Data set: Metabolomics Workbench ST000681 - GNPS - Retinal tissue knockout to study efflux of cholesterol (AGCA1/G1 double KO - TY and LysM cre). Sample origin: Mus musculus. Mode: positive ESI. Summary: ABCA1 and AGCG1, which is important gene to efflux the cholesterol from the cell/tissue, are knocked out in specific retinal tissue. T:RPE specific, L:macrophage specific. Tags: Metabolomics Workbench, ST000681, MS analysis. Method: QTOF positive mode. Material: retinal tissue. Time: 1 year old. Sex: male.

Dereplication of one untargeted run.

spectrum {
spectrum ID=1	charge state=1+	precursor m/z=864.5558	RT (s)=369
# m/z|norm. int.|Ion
184.0734|34|
385.2715|22|
624.5045|63|
655.5598|38|
679.5634|90|C45H75O4+
699.5278|54|
723.5319|730|
782.5685|321|
806.5687|130|
834.5903|162|
840.5678|124|
848.6027|73|
864.5528|999|C51H79NO8P+ (precursor)
}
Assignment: Level 3: PE 46:12 | C51H78NO8P | [M+H]+.

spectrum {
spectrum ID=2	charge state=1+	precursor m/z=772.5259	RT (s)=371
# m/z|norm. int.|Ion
239.2369|24|
313.2755|43|C19H37O3+
354.2771|34|
385.2755|125|C25H37O3+
388.2627|49|
579.5372|21|
623.5047|999|
631.5099|28|
772.5297|267|C45H75NO7P+ (precursor)
}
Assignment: The ion is C45H75NO7P+. Estimated probability 0.99.

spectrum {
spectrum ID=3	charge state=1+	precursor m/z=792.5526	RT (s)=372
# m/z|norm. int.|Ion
184.0725|121|C9H12O4+•
385.2770|31|
575.5098|25|
591.5344|25|
597.4846|103|C32H70O7P+
623.5029|348|
625.5176|43|
650.5178|25|
651.5312|390|
721.4759|137|
734.5645|65|
772.5325|190|
780.5521|999|
792.5609|731|C45H79NO8P+ (precursor)
}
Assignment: Formula only (level 4): ion C45H79NO8P+; adduct uncertain.

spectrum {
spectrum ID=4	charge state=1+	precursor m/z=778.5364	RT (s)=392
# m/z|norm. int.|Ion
364.2615|35|
365.2657|25|
385.2751|88|C25H37O3+
386.2786|103|
579.5350|29|
608.5132|30|
637.5190|999|
749.5308|101|
778.5400|861|C44H77NO8P+ (precursor)
}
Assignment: PE 39:6, C44H76NO8P, [M+H]+; phosphatidylethanolamine by its class-specific fragments.

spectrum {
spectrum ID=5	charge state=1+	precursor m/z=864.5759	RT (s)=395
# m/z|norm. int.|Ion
184.0749|180|
577.5213|26|
599.5061|76|C39H67O4+
679.5675|410|
723.4953|132|C41H72O8P+
760.5850|795|
761.5850|108|C46H82O6P+
762.5931|59|
770.5904|31|
782.5638|732|
783.5649|45|
808.5875|47|C46H83NO8P+ (loss of C2O2)
860.6174|999|
864.5759|437|C48H83NO10P+ (precursor)
}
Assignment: Fragments are those of a phosphatidylserine. Mass fits PS 42:6, C48H82NO10P, as [M+H]+. Sum composition; the individual chains are not resolved.

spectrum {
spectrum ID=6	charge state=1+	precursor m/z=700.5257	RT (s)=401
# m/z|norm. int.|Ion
266.2856|17|
279.2695|22|C19H35O+
313.2740|14|
337.2748|525|C21H37O3+
364.2622|245|
460.2834|42|C23H43NO6P+
551.5055|331|C35H67O4+
559.5098|160|C37H67O3+
682.5165|18|
692.5249|152|
700.5290|999|C39H75NO7P+ (precursor)
}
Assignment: The ion is C39H75NO7P+. Estimated probability 1.00.

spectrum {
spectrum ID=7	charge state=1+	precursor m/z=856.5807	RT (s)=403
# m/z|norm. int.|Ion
184.0732|10|
651.5351|13|
673.5168|134|
786.6016|10|
787.6050|115|
797.5109|159|C45H75NaO8P+ (loss of C3H9N)
834.5970|25|
835.6042|7|
837.6136|12|
838.6124|54|
845.6556|25|
853.8488|6|
856.5833|999|C48H84NNaO8P+ (precursor)
}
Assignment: Likely formula C48H84NO8P ([M+Na]+, ion C48H84NNaO8P+). Estimated probability 0.91.

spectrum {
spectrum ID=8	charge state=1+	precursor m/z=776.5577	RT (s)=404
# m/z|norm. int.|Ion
184.0739|27|C5H15NO4P+
387.2906|230|C25H39O3+
390.2777|99|
510.2988|17|C27H45NO6P+
577.5204|109|C37H69O4+
635.5407|407|C43H71O3+
718.5655|39|
758.5504|10|
776.5613|999|C45H79NO7P+ (precursor)
}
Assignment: The ion is C45H79NO7P+. Class: Glycerophospholipids. Estimated probability 0.99.

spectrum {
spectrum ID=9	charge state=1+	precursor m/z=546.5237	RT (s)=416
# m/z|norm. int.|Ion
250.2533|43|C17H32N+
262.2535|491|C18H32N+
280.2644|71|C18H34NO+
284.2937|11|
301.1407|120|
516.5164|21|C35H66NO+ (loss of CH2O)
528.5156|73|C36H66NO+ (loss of H2O)
546.5251|999|C36H68NO2+ (precursor)
}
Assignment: The ion is C36H68NO2+. Class: Fatty Acyls. Estimated probability 1.00.

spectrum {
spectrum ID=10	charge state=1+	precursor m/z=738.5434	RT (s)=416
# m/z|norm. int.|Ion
203.1801|21|C15H23+
262.2531|73|C18H32N+
269.2263|12|
293.2857|13|
341.3044|76|C21H41O3+
361.2754|323|C23H37O3+
378.2774|188|C19H41NO4P+
484.2825|28|C25H43NO6P+
528.5112|23|
546.5250|266|C36H68NO2+
597.5233|101|C40H69O3+
627.5374|451|C41H71O4+
720.5361|13|
738.5446|999|C42H77NO7P+ (precursor)
}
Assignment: Best ion formula, uncertain: C42H77NO7P+.

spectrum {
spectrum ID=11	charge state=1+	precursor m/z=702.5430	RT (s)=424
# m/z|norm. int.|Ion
264.2691|32|C18H34N+
265.2522|12|
266.2854|17|
279.2687|27|C19H35O+
311.2580|17|
313.2745|170|C19H37O3+
339.2901|570|C21H39O3+
364.2620|284|
390.2782|96|C20H41NO4P+
436.2812|13|
462.2986|46|C23H45NO6P+
561.5251|226|C37H69O3+
684.5334|31|C39H75NO6P+ (loss of H2O)
702.5440|999|C39H77NO7P+ (precursor)
}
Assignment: The ion is C39H77NO7P+. Class: Glycerophospholipids. Estimated probability 1.00.

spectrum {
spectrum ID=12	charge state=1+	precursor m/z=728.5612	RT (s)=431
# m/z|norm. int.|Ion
294.3158|9|
307.3018|15|C21H39O+
313.2713|11|
337.2739|245|C21H37O3+
339.2905|259|C21H39O3+
364.2642|17|C25H34NO+
365.3025|48|
390.2763|136|C20H41NO4P+
392.2929|129|C20H43NO4P+
460.2860|23|
462.2918|17|
587.5345|166|
710.5543|25|
728.5595|999|C41H79NO7P+ (precursor)
}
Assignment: Likely formula C41H78NO7P ([M+H]+, ion C41H79NO7P+). Class: Glycerophospholipids. Estimated probability 0.99.

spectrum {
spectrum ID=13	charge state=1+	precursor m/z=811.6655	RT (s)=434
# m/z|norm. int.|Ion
146.9823|56|
184.0742|999|C5H15NO4P+
294.3184|53|
361.2769|294|
392.2952|200|
606.5536|92|
611.5449|103|
627.5340|50|
628.5379|298|
751.5264|45|
752.5404|619|
753.5611|46|
793.6631|43|C47H90N2O5P+ (loss of H2O)
809.0516|58|
}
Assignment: Likely formula C47H91N2O6P ([M+H]+, ion C47H92N2O6P+). Estimated probability 0.97.

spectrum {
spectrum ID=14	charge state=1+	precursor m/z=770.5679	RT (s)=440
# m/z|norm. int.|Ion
341.3028|54|
363.2890|92|C23H39O3+
392.2949|36|
605.5524|326|C39H73O4+
613.5581|999|C41H73O3+
629.5513|583|C41H73O4+
754.5756|991|
770.5684|903|C43H81NO8P+ (precursor)
}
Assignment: phosphatidylethanolamine; PE 38:3; C43H80NO8P; [M+H]+.

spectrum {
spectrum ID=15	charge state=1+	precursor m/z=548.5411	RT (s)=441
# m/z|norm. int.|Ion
149.0244|68|
252.2695|61|C17H34N+
264.2697|542|C18H34N+
282.2806|94|C18H36NO+
284.2964|14|
391.2867|29|
518.5287|32|C35H68NO+ (loss of CH2O)
530.5310|101|C36H68NO+ (loss of H2O)
548.5411|999|C36H70NO2+ (precursor)
}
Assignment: The ion is C36H70NO2+. Estimated probability 1.00.

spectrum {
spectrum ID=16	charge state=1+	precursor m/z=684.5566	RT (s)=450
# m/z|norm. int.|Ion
293.2253|42|C22H29+
311.2361|67|C22H31O+
339.2888|588|C21H39O3+
385.2724|87|C25H37O3+
574.5576|62|
639.4969|815|C41H67O5+ (loss of C2H7N)
649.5216|112|C43H69O4+ (loss of H2O + NH3)
650.6204|999|
667.5241|140|
675.5652|624|
684.5577|691|C43H74NO5+ (precursor)
}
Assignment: DG 18:1_22:6, C43H70O5, [M+NH4]+; diacylglycerol by its class-specific fragments.

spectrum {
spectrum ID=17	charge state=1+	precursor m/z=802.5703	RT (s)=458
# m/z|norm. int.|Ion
164.0079|20|C2H8NNaO4P+
184.0715|43|
341.2947|10|
565.5535|89|C37H73O3+
592.5699|115|
640.6246|19|
661.5544|22|
665.4620|44|
665.5148|35|
706.5743|83|
733.5883|179|C45H82O5P+ (loss of NNaO2)
736.5621|215|
759.5219|92|C42H75NNaO7P+•
802.5695|999|C45H82NNaO7P+ (precursor)
}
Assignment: The ion is C45H82NNaO7P+. Class: Glycerophospholipids. Another ion of the same compound would help confirm this. Estimated probability 0.96.

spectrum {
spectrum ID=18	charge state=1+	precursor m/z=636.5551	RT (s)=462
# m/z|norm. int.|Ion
271.2428|52|C20H31+
279.1147|43|
289.2530|181|C20H33O+
313.2749|656|C19H37O3+
363.2908|631|C23H39O3+
562.5575|78|C37H72NO2+ (loss of C2H2O3)
580.5482|68|
601.5209|566|C39H69O4+ (loss of H2O + NH3)
602.5443|147|
605.3159|396|
605.4800|114|
619.5308|409|C39H71O5+ (loss of NH3)
623.6182|71|
636.5582|999|C39H74NO5+ (precursor)
}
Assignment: diacylglycerol; DG 16:0_20:3; C39H70O5; [M+NH4]+.

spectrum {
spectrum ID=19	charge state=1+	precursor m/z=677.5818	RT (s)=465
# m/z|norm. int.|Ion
264.2711|148|
267.2119|160|C20H27+
285.2240|193|
301.1429|483|C18H21O4+
341.3062|999|C21H41O3+
359.2569|171|
383.3124|128|
534.5294|156|
552.5364|343|C35H70NO3+
579.5383|520|
600.5171|254|
625.5183|209|
643.5237|324|
660.5564|852|C41H74NO5+ (loss of NH3)
}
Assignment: The ion is C41H77N2O5+. Another ion of the same compound would help confirm this. Estimated probability 0.95.

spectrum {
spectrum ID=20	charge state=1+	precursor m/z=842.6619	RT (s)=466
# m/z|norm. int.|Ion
184.0733|188|C5H15NO4P+
301.1422|36|
413.2680|122|
627.5349|64|
629.5564|41|
660.5579|33|C41H74NO5+
683.5945|231|
686.4417|25|
691.4154|37|
691.5299|96|C38H76O8P+
770.5689|212|C43H81NO8P+ (loss of C5H12)
824.5443|65|
824.6171|336|
842.6650|999|C48H93NO8P+ (precursor)
}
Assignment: Fragments are those of a phosphatidylcholine. Mass fits PC 40:2, C48H92NO8P, as [M+H]+.

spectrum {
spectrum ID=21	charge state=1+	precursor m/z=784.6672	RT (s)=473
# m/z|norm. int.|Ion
184.0738|30|
264.2688|257|C18H34N+
309.2802|112|C20H37O2+
392.3239|39|
393.3222|34|
551.5048|793|C35H67O4+
551.6329|94|
586.5929|122|C40H76NO+
601.5120|66|
604.6041|460|C40H78NO2+
622.6115|69|C40H80NO3+
643.5991|150|
725.5085|105|
766.6542|999|C46H88NO7+ (loss of H2O)
}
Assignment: Likely formula C46H89NO8 ([M+H]+, ion C46H90NO8+). Class: Sphingolipids. Estimated probability 0.95.

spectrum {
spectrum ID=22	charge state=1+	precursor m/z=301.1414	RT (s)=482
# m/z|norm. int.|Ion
121.0287|102|C7H5O2+
149.0238|999|C8H5O3+
301.1416|916|C16H22NaO4+ (precursor)
}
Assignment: Likely formula C16H22O4 ([M+Na]+, ion C16H22NaO4+). Class: Benzene and substituted derivatives. Another ion of the same compound would help confirm this. Estimated probability 0.90.

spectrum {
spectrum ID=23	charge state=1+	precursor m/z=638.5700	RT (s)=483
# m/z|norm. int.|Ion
263.2376|44|C18H31O+
313.2757|105|C19H37O3+
337.2736|449|C21H37O3+
339.2910|228|C21H39O3+
341.3053|533|C21H41O3+
365.3055|97|C23H41O3+
391.2845|54|
413.2663|420|
449.3364|155|
478.3899|297|
603.5344|999|C39H71O4+ (loss of H2O + NH3)
621.3083|52|
621.5433|81|C39H73O5+ (loss of NH3)
638.5731|772|C39H76NO5+ (precursor)
}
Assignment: Level 3: DG 36:2 | C39H72O5 | [M+NH4]+.

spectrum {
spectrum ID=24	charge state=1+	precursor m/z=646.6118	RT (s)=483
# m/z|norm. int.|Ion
250.2533|29|
262.2531|321|C18H32N+
264.2687|64|C18H34N+
280.2640|49|C18H34NO+
337.2751|49|C21H37O3+
339.2901|25|
341.3063|64|C21H41O3+
413.2659|23|
598.5908|27|
603.5366|143|
610.5910|97|C42H76NO+ (loss of 2 H2O)
628.6028|999|C42H78NO2+ (loss of H2O)
638.5754|90|
646.6133|336|C42H80NO3+ (precursor)
}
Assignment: The ion is C42H80NO3+. Class: Sphingolipids. Estimated probability 0.99.

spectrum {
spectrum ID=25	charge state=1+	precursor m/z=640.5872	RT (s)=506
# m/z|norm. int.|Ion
264.2691|218|C18H34N+
282.2790|36|
339.2896|491|C21H39O3+
341.3056|483|C21H41O3+
574.5958|20|
586.5936|62|
604.6035|542|
605.5504|999|C39H73O4+ (loss of H2O + NH3)
622.6093|135|
623.5596|93|C39H75O5+ (loss of NH3)
640.5878|489|C39H78NO5+ (precursor)
}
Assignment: The ion is C39H78NO5+. Estimated probability 1.00.

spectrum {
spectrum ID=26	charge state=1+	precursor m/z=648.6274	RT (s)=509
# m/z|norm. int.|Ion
262.2524|175|C18H32N+
264.2688|214|C18H34N+
280.2636|25|
282.2792|31|
534.5248|40|
600.6092|21|
612.6093|95|C42H78NO+ (loss of 2 H2O)
630.6178|999|C42H80NO2+ (loss of H2O)
631.5659|28|
648.6274|242|C42H82NO3+ (precursor)
}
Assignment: The ion is C42H82NO3+. Class: Sphingolipids. Estimated probability 1.00.

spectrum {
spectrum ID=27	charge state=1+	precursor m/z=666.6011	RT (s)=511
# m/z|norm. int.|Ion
337.2758|184|C21H37O3+
341.3081|389|C24H39N+•
352.2405|100|
352.3569|311|C23H46NO+
363.1769|140|
365.3028|423|
369.3402|221|
415.2716|178|
475.2943|178|
492.4061|763|
551.5014|237|C35H67O4+
631.5692|999|C41H75O4+ (loss of H2O + NH3)
649.5839|153|
666.6017|964|C41H80NO5+ (precursor)
}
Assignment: The ion is C41H80NO5+. Class: Glycerolipids. Estimated probability 0.95.

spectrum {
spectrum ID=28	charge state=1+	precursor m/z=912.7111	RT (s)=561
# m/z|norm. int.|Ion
357.0657|24|
429.0876|21|
430.0878|18|
431.0866|45|
432.0838|21|
433.0855|19|
567.4396|282|C37H59O4+
695.5015|45|C47H67O4+
895.6776|25|
906.2618|115|
910.2581|874|
912.7071|999|C59H94NO6+ (precursor)
}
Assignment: Lipid: TG 56:12 (C59H90O6, [M+NH4]+).

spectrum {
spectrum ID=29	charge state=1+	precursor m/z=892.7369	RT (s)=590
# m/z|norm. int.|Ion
351.2379|29|
368.2633|58|
547.4719|120|C35H63O4+
577.5197|43|C37H69O4+
591.3729|31|
593.5182|22|
619.5250|41|
623.5037|21|C41H67O4+
649.5219|20|C43H69O4+
834.6000|32|
845.6722|127|
857.7109|103|
875.7202|127|
892.7451|999|C57H98NO6+ (precursor)
}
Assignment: Level 3: TG 54:8 | C57H94O6 | [M+NH4]+.

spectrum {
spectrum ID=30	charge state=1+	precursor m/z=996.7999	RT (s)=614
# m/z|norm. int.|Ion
311.2379|12|
597.8615|13|
645.4868|21|
651.5356|249|C43H71O4+
695.5020|43|C47H67O4+
901.7281|576|C59H97O6+ (loss of C6H9N)
979.7783|29|C65H103O6+ (loss of NH3)
996.8026|999|C65H106NO6+ (precursor)
}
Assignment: Level 3: TG 62:12 | C65H102O6 | [M+NH4]+.
